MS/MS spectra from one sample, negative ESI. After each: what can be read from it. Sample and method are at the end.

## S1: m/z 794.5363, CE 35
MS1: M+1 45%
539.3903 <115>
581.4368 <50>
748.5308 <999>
Composition C40H72N7O9-; not identified further. Class: Carboxylic acids and derivatives. Confidence 0.98. Retention time: 2.2 min.
Fragment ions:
- m/z 748.5308 C39H70N7O7- (CH2O2 lost)

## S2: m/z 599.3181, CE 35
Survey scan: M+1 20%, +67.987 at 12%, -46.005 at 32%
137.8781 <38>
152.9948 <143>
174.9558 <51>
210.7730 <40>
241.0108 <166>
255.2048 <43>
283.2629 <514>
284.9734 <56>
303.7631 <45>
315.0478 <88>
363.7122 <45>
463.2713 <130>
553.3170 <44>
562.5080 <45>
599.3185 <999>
lysophosphatidylinositol; LPI 18:0; C27H53O12P; [M-H]-. Retention time: 2.3 min.
Fragment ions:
- m/z 152.9948 C3H6O5P-
- m/z 241.0108 C6H10O8P-
- m/z 283.2629 C18H35O2-
- m/z 463.2713 C26H39O7-
- m/z 599.3185 C27H52O12P- (precursor)

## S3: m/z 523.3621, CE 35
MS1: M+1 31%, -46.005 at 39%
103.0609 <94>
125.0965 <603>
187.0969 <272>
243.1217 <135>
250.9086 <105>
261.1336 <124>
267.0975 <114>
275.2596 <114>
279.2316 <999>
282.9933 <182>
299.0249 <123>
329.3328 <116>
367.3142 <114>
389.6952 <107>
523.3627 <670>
Composition C30H51O7-; not identified further. Class: Glycerolipids. Confidence 0.99. Retention time: 2.4 min.
Fragment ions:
- m/z 125.0965 C8H13O-
- m/z 187.0969 C9H15O4-
- m/z 243.1217 C12H19O5-
- m/z 261.1336 C12H21O6-
- m/z 275.2596 C16H35O3-
- m/z 279.2316 C18H31O2-
- m/z 523.3627 C30H51O7- (precursor)

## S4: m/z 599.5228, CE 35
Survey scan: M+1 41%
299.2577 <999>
Composition C36H71O6-; not identified further. Class: Fatty Acyls. Confidence 0.99. Retention time: 2.1 min.
Fragment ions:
- m/z 299.2577 C18H35O3-

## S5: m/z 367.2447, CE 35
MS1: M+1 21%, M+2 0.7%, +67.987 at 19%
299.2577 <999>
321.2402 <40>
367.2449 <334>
Unknown. Retention time: 2.1 min.

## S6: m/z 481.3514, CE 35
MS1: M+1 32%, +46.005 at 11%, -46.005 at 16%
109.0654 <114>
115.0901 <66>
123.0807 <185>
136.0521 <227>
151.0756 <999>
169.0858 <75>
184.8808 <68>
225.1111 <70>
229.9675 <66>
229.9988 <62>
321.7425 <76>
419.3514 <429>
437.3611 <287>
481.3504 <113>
Composition C28H49O6-; not identified further. Confidence 0.95. Retention time: 2.2 min.
Fragment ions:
- m/z 109.0654 C7H9O-
- m/z 123.0807 C8H11O-
- m/z 151.0756 C9H11O2-
- m/z 169.0858 C9H13O3-
- m/z 225.1111 C12H17O4-
- m/z 419.3514 C27H47O3- (CH2O3 lost)
- m/z 437.3611 C27H49O4- (CO2 lost)
- m/z 481.3504 C28H49O6- (precursor)

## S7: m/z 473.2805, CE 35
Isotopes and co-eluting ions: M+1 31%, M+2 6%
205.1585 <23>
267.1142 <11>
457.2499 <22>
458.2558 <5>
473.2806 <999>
Composition C28H42O4P-; not identified further. Confidence 0.99. Retention time: 2.1 min.
Fragment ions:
- m/z 205.1585 C14H21O-
- m/z 267.1142 C14H20O3P-
- m/z 457.2499 C27H38O4P- (CH4 lost)
- m/z 473.2806 C28H42O4P- (precursor)

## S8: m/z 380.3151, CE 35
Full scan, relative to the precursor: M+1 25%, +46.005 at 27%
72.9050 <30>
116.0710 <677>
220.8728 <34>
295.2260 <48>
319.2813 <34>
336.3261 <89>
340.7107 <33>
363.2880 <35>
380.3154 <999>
C23H42NO3-; most likely C23H43NO3 as [M-H]-. No structure assigned. Class: Carboxylic acids and derivatives. Confidence 0.96. Retention time: 2.3 min.
Fragment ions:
- m/z 116.0710 C5H10NO2-
- m/z 295.2260 C18H31O3- (C5H11N lost)
- m/z 336.3261 C22H42NO- (CO2 lost)
- m/z 363.2880 C23H39O3- (NH3 lost)
- m/z 380.3154 C23H42NO3- (precursor)

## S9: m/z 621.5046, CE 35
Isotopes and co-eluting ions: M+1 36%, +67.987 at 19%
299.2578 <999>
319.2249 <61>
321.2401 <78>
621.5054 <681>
Composition C36H70NaO6-; not identified further. Another ion of the same compound would help confirm this. Confidence 0.97. Retention time: 2.1 min.
Fragment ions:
- m/z 299.2578 C18H35O3-
- m/z 621.5054 C36H70NaO6- (precursor)

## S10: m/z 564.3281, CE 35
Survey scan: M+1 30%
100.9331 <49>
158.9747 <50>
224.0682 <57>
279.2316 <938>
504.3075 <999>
LPC 18:2, C26H50NO7P, [M+HCOO]-; lysophosphatidylcholine by its class-specific fragments. Retention time: 2.2 min.
Fragment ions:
- m/z 224.0682 C7H15NO5P-
- m/z 279.2316 C18H31O2-
- m/z 504.3075 C25H47NO7P- (C2H4O2 lost)

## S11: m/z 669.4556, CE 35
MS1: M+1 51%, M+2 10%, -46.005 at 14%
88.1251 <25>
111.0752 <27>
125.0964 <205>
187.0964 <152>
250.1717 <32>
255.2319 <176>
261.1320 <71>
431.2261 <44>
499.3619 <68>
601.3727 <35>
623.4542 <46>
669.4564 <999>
Composition C37H65O10-; not identified further. Class: Glycerolipids. Confidence 0.99. Retention time: 2.3 min.
Fragment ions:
- m/z 125.0964 C8H13O-
- m/z 187.0964 C9H15O4-
- m/z 255.2319 C16H31O2-
- m/z 261.1320 C12H21O6-
- m/z 431.2261 C21H35O9-
- m/z 499.3619 C28H51O7-
- m/z 623.4542 C36H63O8- (CH2O2 lost)
- m/z 669.4564 C37H65O10- (precursor)

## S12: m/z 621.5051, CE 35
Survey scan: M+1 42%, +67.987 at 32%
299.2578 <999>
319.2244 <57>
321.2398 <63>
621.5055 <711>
Composition C36H70NaO6-; not identified further. Another ion of the same compound would help confirm this. Confidence 0.97. Retention time: 2.2 min.
Fragment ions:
- m/z 299.2578 C18H35O3-
- m/z 621.5055 C36H70NaO6- (precursor)

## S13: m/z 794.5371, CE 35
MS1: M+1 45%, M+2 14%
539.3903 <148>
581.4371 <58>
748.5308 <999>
Composition C40H72N7O9-; not identified further. Class: Carboxylic acids and derivatives. Confidence 0.98. Retention time: 2.1 min.
Fragment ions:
- m/z 748.5308 C39H70N7O7- (CH2O2 lost)

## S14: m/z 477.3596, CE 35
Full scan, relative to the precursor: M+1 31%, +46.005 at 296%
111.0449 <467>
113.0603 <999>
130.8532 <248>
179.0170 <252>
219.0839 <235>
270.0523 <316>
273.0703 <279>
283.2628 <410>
Composition C29H49O5-; not identified further. Another ion of the same compound would help confirm this. Confidence 0.94. Retention time: 2.4 min.
Fragment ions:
- m/z 111.0449 C6H7O2-
- m/z 113.0603 C6H9O2-
- m/z 283.2628 C18H35O2-

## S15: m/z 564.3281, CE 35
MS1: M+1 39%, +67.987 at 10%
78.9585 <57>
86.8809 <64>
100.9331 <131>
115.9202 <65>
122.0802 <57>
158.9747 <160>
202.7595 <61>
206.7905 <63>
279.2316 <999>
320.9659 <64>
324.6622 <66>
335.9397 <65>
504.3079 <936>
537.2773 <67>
LPC 18:2, C26H50NO7P, [M+HCOO]-; lysophosphatidylcholine by its class-specific fragments. Retention time: 2.3 min.
Fragment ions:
- m/z 78.9585 O3P-
- m/z 279.2316 C18H31O2-
- m/z 504.3079 C25H47NO7P- (C2H4O2 lost)

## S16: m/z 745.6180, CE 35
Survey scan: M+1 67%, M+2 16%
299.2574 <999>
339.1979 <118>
Unassigned. Retention time: 2.0 min.

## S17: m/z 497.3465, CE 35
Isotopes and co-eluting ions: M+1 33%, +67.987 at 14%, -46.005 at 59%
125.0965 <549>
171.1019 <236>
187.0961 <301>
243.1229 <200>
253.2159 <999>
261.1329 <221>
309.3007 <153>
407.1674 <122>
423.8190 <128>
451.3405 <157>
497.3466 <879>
Composition C28H49O7-; not identified further. Class: Glycerolipids. Confidence 0.99. Retention time: 2.4 min.
Fragment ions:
- m/z 125.0965 C8H13O-
- m/z 171.1019 C9H15O3-
- m/z 187.0961 C9H15O4-
- m/z 243.1229 C12H19O5-
- m/z 253.2159 C16H29O2-
- m/z 261.1329 C12H21O6-
- m/z 451.3405 C27H47O5- (CH2O2 lost)
- m/z 497.3466 C28H49O7- (precursor)

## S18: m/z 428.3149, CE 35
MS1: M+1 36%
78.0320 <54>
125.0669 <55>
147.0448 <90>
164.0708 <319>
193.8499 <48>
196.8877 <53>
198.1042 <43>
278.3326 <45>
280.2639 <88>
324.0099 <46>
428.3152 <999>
Composition C27H42NO3-; not identified further. Confidence 0.99. Retention time: 2.4 min.
Fragment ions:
- m/z 147.0448 C9H7O2-
- m/z 164.0708 C9H10NO2-
- m/z 280.2639 C18H34NO-
- m/z 428.3152 C27H42NO3- (precursor)

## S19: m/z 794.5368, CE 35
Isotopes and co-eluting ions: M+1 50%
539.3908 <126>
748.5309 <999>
Composition C40H72N7O9-; not identified further. Class: Carboxylic acids and derivatives. Confidence 0.98. Retention time: 2.2 min.
Fragment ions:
- m/z 748.5309 C39H70N7O7- (CH2O2 lost)

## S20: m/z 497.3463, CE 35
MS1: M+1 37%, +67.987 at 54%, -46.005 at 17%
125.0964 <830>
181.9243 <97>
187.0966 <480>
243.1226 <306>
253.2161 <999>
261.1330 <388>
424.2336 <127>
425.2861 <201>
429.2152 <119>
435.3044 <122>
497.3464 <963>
Composition C28H49O7-; not identified further. Class: Glycerolipids. Confidence 0.99. Retention time: 2.3 min.
Fragment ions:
- m/z 125.0964 C8H13O-
- m/z 187.0966 C9H15O4-
- m/z 243.1226 C12H19O5-
- m/z 253.2161 C16H29O2-
- m/z 261.1330 C12H21O6-
- m/z 425.2861 C24H41O6- (C4H8O lost)
- m/z 497.3464 C28H49O7- (precursor)

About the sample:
Mass spectrometer: Obitrap ID-X Tribrid
Run type: pooled QC
Method: HILIC, negative ESI, metabolomics
This injection: material: Bone
Data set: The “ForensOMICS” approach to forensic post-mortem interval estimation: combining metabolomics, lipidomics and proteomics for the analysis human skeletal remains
